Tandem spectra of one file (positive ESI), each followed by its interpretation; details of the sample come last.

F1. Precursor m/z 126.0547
80.050[8] "C5H6N+ (CH2O2 lost)";81.059[6];82.031[4];83.037[100];84.041[9];111.032[52];112.037[10];123.070[4];124.076[54];126.055[59] "precursor"
Assignment: C6H8NO2+; most likely C6H7NO2 as [M+H]+. No structure assigned. (p = 0.97). Retention 0.4 min.

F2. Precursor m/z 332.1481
105.034[23] "C7H5O+ benzoyl";149.059[100] "C9H9O2+ (piece *CCOC(=O)c1ccccc1)";150.062[10]
Assignment: Best structure, with high confidence: Diethylene glycol dibenzoate, O=C(OCCOCCOC(=O)c1ccccc1)c1ccccc1 (C18H18O5, [M+NH4]+). Likely class: Benzene and substituted derivatives. (p = 0.97). Retention 0.5 min.
Chance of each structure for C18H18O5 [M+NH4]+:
  0.97 Diethylene glycol dibenzoate, O=C(OCCOCCOC(=O)c1ccccc1)c1ccccc1
  0.03 something else

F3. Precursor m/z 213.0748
77.039[7] "C6H5+";84.960[3];95.049[9] "C6H7O+";105.033[100] "C7H5O+";106.037[9];107.052[4];108.020[4];110.037[5];133.027[3];149.059[60] "C9H9O2+ (CH2O2 + H2O lost)";150.030[8];150.064[6];151.042[23];165.051[6];167.071[7] "C9H11O3+ (CH2O2 lost)";179.060[3]
Assignment: C10H13O5+; most likely C10H12O5 as [M+H]+. No structure assigned. (p = 0.92). Retention 0.9 min.

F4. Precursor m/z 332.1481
105.034[20] "C7H5O+ benzoyl";149.059[100] "C9H9O2+ (piece *CCOC(=O)c1ccccc1)";150.062[11]
Assignment: Best structure, with high confidence: Diethylene glycol dibenzoate, O=C(OCCOCCOC(=O)c1ccccc1)c1ccccc1 (C18H18O5, [M+NH4]+). Likely class: Benzene and substituted derivatives. (p = 0.97). Retention 1.3 min.
Chance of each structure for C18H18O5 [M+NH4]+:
  0.97 Diethylene glycol dibenzoate, O=C(OCCOCCOC(=O)c1ccccc1)c1ccccc1
  0.03 something else

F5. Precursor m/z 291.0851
111.043[4] "C6H7O2+";119.049[6] "C8H7O+";123.044[67] "C7H7O2+";124.047[4];139.038[100] "C7H7O3+";140.042[8];143.047[4] "C10H7O+";147.043[26] "C9H7O2+";161.059[13] "C10H9O2+";163.040[3] "C9H7O3+";165.055[7] "C9H9O3+";177.055[3] "C10H9O3+";179.068[7];189.052[3] "C11H9O3+";207.064[12] "C11H11O4+ (C4H4O2 lost)"
Assignment: Neutral formula C15H14O6 ([M+H]+); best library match epicatechin, SMILES Oc1cc(O)c2c(c1)OC(c1ccc(O)c(O)c1)C(O)C2. The isomer 3`,4,4`,5,7-Pentahydroxyflavan (Oc1cc(O)c2c(c1)OC(c1ccc(O)c(O)c1)CC2O) fits about as well. (Phenylpropanoids and polyketides > Flavonoids). Retention 1.6 min.

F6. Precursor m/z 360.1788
98.974[3];105.033[83] "C7H5O+";106.037[5];163.074[100] "C10H11O2+";164.081[12];167.068[6];181.048[6] "C9H9O4+";199.025[9];207.062[4];215.017[4];217.039[25];235.048[16]
Assignment: Ion formula C20H26NO5+; adduct and structure open. Likely class: Benzene and substituted derivatives. (p = 0.92). Retention 1.9 min.

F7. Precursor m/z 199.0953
79.055[4];91.055[13] "C7H7+";95.049[21] "C6H7O+";99.043[3];105.044[6];108.020[14];135.080[7] "C9H11O+ (CH2O2 + H2O lost)";136.013[4];141.058[4];149.060[4];151.040[100] "C8H7O3+ (C2H8O lost)";151.076[4];152.043[13];153.092[5] "C9H13O2+ (CH2O2 lost)";181.085[4]
Assignment: C10H15O4+; most likely C10H14O4 as [M+H]+. No structure assigned. (p = 0.90). Retention 2.3 min.

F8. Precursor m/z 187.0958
67.056[9] "C5H7+";79.055[36] "C6H7+";81.070[47] "C6H9+";91.053[4];93.070[8] "C7H9+ (C2H6O4 lost)";95.049[7] "C6H7O+ (C3H8O3 lost)";95.086[100] "C7H11+ (C2H4O4 lost)";96.089[5];99.081[4];103.053[9] "C8H7+ (CH8O4 lost)";105.044[7];105.070[33] "C8H9+ (CH6O4 lost)";106.074[3];109.065[4] "C7H9O+ (C2H6O3 lost)";118.943[3];123.081[82] "C8H11O+ (CH2O2 + H2O lost)";124.084[8];133.065[5] "C9H9O+ (3 H2O lost)";151.076[5] "C9H11O2+ (2 H2O lost)"
Assignment: C9H15O4+; most likely C9H14O4 as [M+H]+. No structure assigned. (p = 0.95). Retention 2.6 min.

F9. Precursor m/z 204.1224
79.055[22] "C6H7+";81.070[26] "C6H9+";93.073[4];95.054[6];95.086[100] "C7H11+";96.088[11];105.046[8];105.070[26] "C8H9+ (CH9NO4 lost)";123.080[91] "C8H11O+ (CH7NO3 lost)";124.086[4];141.092[8] "C8H13O2+ (CH5NO2 lost)";151.075[11] "C9H11O2+ (2 H2O + NH3 lost)";169.083[6];199.063[8]
Assignment: C9H18NO4+; most likely C9H14O4 as [M+NH4]+. No structure assigned. (p = 0.98). Retention 2.7 min.

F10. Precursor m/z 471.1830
112.013[2];113.020[2] "C3H6NaO3+";157.047[1] "C5H10NaO4+";181.049[1];185.040[5];189.052[2] "C9H10NaO3+";201.036[1] "C6H10NaO6+";202.042[1];203.053[2];219.062[3] "C10H12NaO4+";232.036[1];233.074[3];234.050[1];234.086[26];235.091[5];244.074[1];259.080[8];260.078[1];261.107[4] "C13H18NaO4+";277.106[1] "C13H18NaO5+";283.151[3];309.133[1];315.078[1];440.162[2];441.170[5] "C19H30NaO10+ (CH2O lost)";469.169[1];471.184[100] "precursor"
Assignment: C20H32NaO11+; most likely C20H32O11 as [M+Na]+. No structure assigned. (p = 0.96). Retention 2.8 min.
Chance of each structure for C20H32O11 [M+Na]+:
  0.19 COc1cc(CCCO)cc(OC)c1OC(CO)COC1OC(CO)C(O)C(O)C1O (in silico)
  0.13 COc1cc(OC(CO)COC2OC(CO)C(O)C(O)C2O)c(OC)cc1CCCO
  0.68 something else

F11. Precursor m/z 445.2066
85.029[4] "C4H5O2+";105.069[3] "C8H9+";111.044[8] "C6H7O2+";119.085[4] "C9H11+";121.065[3] "C8H9O+";131.084[3] "C10H11+";145.101[8] "C11H13+";147.080[6] "C10H11O+";149.060[3];155.106[3];158.075[3];159.081[8] "C11H11O+";159.116[11] "C12H15+";161.097[4] "C11H13O+";172.087[3];173.132[5] "C13H17+";175.076[15] "C11H11O2+";187.113[13] "C13H15O+";189.089[9] "C12H13O2+";193.086[36] "C11H13O3+";194.090[4];199.110[9] "C14H15O+";201.127[8] "C14H17O+";211.111[8] "C15H15O+";217.122[11] "C14H17O2+";219.136[3];229.123[9] "C15H17O2+";233.077[8];247.133[20] "C15H19O3+";265.143[100] "C15H21O4+";266.146[13]
Assignment: Level 2: C21H32O10 | [M+H]+ | C1(O)C(CO)OC(OC2CC3(C)COC(C)(C2)C3(O)C=CC(C)=CC(=O)O)C(O)C1O Regioisomers cannot be ruled out by MS2. Retention 2.9 min.

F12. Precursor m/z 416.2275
81.073[4];99.043[6] "C5H7O2+";102.091[6] "C5H12NO+";105.033[4] "C7H5O+";115.039[14] "C5H7O3+";123.116[25] "C9H15+";145.050[12] "C6H9O4+";146.052[3];149.057[3];159.065[35] "C7H11O4+";176.091[4] "C7H14NO4+";202.107[43] "C9H16NO4+";203.109[4];207.100[4] "C12H15O3+";216.123[100] "C10H18NO4+";217.125[14];233.079[8];242.139[5] "C12H20NO4+";416.228[24] "precursor"
Assignment: C20H34NO8+; most likely C20H33NO8 as [M+H]+. No structure assigned. (p = 0.98). Retention 2.9 min.
Chance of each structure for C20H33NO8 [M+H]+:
  0.17 COC(=O)CCC(=O)OCCN1C(C)(C)CC(OC(=O)CCC(=O)O)CC1(C)C (in silico)
  0.83 something else

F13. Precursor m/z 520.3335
87.045[6] "C4H7O2+";89.060[72] "C4H9O2+ (piece *CCOCCO)";131.070[3];133.086[100] "C6H13O3+ (piece *CCOCCOCCO)";134.090[8];175.095[4];177.112[34] "C8H17O4+ (piece *CCOCCOCCOCCO)";178.115[5];221.137[4];265.144[6] "C15H21O4+";295.150[3];337.105[5];503.308[11] "C22H47O12+ (NH3 lost)";504.315[5];517.225[4]
Assignment: Best structure, with high confidence: undecaethylene glycol, OCCOCCOCCOCCOCCOCCOCCOCCOCCOCCOCCO (C22H46O12, [M+NH4]+). Likely class: Organooxygen compounds. (p = 0.93). Retention 3.2 min.
Chance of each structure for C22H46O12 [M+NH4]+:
  0.93 undecaethylene glycol, OCCOCCOCCOCCOCCOCCOCCOCCOCCOCCOCCO
  0.07 something else

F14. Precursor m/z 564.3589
87.044[4] "C4H7O2+";89.060[60] "C4H9O2+";131.072[5] "C6H11O3+";133.086[100] "C6H13O3+";134.090[7];175.097[6] "C8H15O4+";177.112[35] "C8H17O4+";178.115[4];221.138[8] "C10H21O5+";249.110[8];265.166[3] "C12H25O6+";267.155[3];307.153[3];321.126[3];323.146[7];337.104[13];365.138[8];547.337[17] "C24H51O13+ (NH3 lost)";548.337[7];564.359[5] "precursor"
Assignment: Tentative: dodecaethylene glycol (C24H50O13, [M+NH4]+), C(COCCOCCOCCOCCOCCO)OCCOCCOCCOCCOCCOCCO, or a close isomer. Retention 3.3 min.

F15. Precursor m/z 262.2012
81.070[7] "C6H9+";93.071[11] "C7H9+";95.086[14] "C7H11+";97.063[11] "C6H9O+";99.045[15] "C5H7O2+";99.081[10] "C6H11O+";105.070[13] "C8H9+";107.085[18] "C8H11+";109.066[11] "C7H9O+";109.101[71] "C8H13+";110.105[6];111.081[9] "C7H11O+";119.086[12] "C9H11+";121.101[10] "C9H13+";123.081[77] "C8H11O+";123.119[11];124.084[8];125.097[17] "C8H13O+";127.112[29] "C8H15O+";133.101[28] "C10H13+";135.081[13] "C9H11O+";141.091[10] "C8H13O2+";149.097[9] "C10H13O+";149.132[23] "C11H17+";151.070[7];151.111[100] "C10H15O+";152.115[13];153.089[7];167.143[9] "C11H19O+ (C2H9NO3 lost)";169.122[17] "C10H17O2+ (C3H11NO2 lost)";173.132[13] "C13H17+ (H11NO4 lost)";191.144[24] "C13H19O+ (H9NO3 lost)";209.154[54] "C13H21O2+ (2 H2O + NH3 lost)";210.159[9];215.023[8];227.164[12] "C13H23O3+ (H2O + NH3 lost)"
Assignment: C13H28NO4+; most likely C13H24O4 as [M+NH4]+. No structure assigned. (p = 0.86). Retention 3.4 min.

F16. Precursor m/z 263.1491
79.055[9] "C6H7+";81.071[17] "C6H9+";83.050[5] "C5H7O+";83.086[36] "C6H11+";91.054[5] "C7H7+";93.070[5] "C7H9+";97.102[77] "C7H13+";98.106[4];101.096[4];105.071[4];107.086[36] "C8H11+";109.065[3];109.100[3] "C8H13+";111.080[4] "C7H11O+";117.069[3] "C9H9+";123.081[4];125.096[100] "C8H13O+";126.099[7];133.101[4];135.080[14] "C9H11O+";143.106[5] "C8H15O2+";151.112[7];153.091[10] "C9H13O2+";171.101[20] "C9H15O3+ (C3H8O3 lost)";189.112[40] "C9H17O4+ (C3H6O2 lost)";227.128[26] "C12H19O4+ (2 H2O lost)";245.137[10] "C12H21O5+ (H2O lost)"
Assignment: [M+H]+ of C12H22O6. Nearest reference: MG 9:1;O2; the fit is partial. Only the carbons, unsaturation and extra oxygens of the chain are known. Class: monoacylglycerol. Retention 3.4 min.

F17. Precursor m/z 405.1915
123.045[4];131.049[4];133.065[4] "C9H9O+";161.061[8] "C10H9O2+";163.075[10] "C10H11O2+";167.071[100] "C9H11O3+";168.074[9];179.069[4];181.086[4];193.086[13] "C11H13O3+";219.100[4] "C13H15O3+"
Assignment: Ion formula C22H29O7+; adduct and structure open. (p = 1.00). Retention 3.5 min.

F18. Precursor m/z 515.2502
97.029[4] "C5H5O2+";103.040[10];107.051[4] "C7H7O+";107.086[15] "C8H11+";109.065[4] "C7H9O+";121.066[4] "C8H9O+";121.101[10] "C9H13+";127.039[19];133.102[91] "C10H13+";134.106[11];135.081[12] "C9H11O+";137.096[83] "C9H13O+";138.100[8];145.049[17] "C6H9O4+";147.115[4] "C11H15+";149.133[21] "C11H17+";151.112[7] "C10H15O+";163.059[4];163.149[7] "C12H19+";165.128[13];173.133[10] "C13H17+";191.144[100] "C13H19O+";192.147[19];209.155[41] "C13H21O2+";210.159[7];267.121[36];268.125[28];269.131[9];283.088[4];301.097[20];302.101[4];303.122[6];305.137[20];306.139[4];307.152[5];449.217[4]
Assignment: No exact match. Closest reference: a known compound, CC1=C(C=CC(C)OC2OC(CO)C(O)C(O)C2OC2OCC(O)(CO)C2O)C(C)(C)CC(=O)C1 ([M+H]+ 503.2487), shifted by +12.0000 (+C). 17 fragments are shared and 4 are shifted. Formula C25H38O11, [M+H]+. The link is tentative. Retention 3.8 min.

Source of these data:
Organism: Homo sapiens
Mass spectrometer: maXis
Preparation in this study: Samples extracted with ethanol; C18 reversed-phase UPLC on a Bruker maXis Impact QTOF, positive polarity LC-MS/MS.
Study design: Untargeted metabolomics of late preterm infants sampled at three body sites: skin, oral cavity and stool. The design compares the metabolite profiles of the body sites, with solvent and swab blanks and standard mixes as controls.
Method: C18 RP-UPLC maXis Impact positive mode
Material: oral cavity swab
Clinical group: healthy late preterm infant
